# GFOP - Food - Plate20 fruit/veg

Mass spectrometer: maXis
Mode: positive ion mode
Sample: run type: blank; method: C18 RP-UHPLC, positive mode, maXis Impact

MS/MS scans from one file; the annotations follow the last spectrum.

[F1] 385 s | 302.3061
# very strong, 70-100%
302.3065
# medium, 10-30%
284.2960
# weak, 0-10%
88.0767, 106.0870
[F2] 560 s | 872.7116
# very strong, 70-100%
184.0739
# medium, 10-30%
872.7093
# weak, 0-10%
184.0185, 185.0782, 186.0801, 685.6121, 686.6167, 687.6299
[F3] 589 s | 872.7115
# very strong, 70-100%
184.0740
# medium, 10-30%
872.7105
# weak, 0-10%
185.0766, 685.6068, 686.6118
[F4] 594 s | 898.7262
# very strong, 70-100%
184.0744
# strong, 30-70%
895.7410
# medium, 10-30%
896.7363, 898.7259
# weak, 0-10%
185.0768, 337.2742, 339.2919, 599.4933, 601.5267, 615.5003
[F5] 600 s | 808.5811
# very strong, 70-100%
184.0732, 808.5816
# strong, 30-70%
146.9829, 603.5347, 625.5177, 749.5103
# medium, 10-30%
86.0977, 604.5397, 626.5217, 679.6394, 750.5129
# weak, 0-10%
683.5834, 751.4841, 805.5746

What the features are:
F1 (302.3061): Ion formula C18H40NO2+; adduct and structure open. Estimated probability 1.00.
Peak assignments: m/z 284.2960 C18H38NO+ (loss of H2O); m/z 302.3065 C18H40NO2+ (precursor)
F2 (872.7116): [M+H]+ of PC 42:1, C50H98NO8P (rule-based lipid annotation).
Peak assignments: m/z 184.0739 C5H15NO4P+; m/z 872.7093 C50H99NO8P+ (precursor)
F3 (872.7115): Level 3: PC 42:1 | C50H98NO8P | [M+H]+.
Peak assignments: m/z 184.0740 C5H15NO4P+; m/z 872.7105 C50H99NO8P+ (precursor)
F4 (898.7262): PC 44:2, C52H100NO8P, [M+H]+; phosphatidylcholine by its class-specific fragments.
F5 (808.5811): Best formula C44H84NO8P as [M+Na]+; not identified further.
Peak assignments: m/z 146.9829 C2H5NaO4P+; m/z 749.5103 C41H75NaO8P+ (loss of C3H9N)
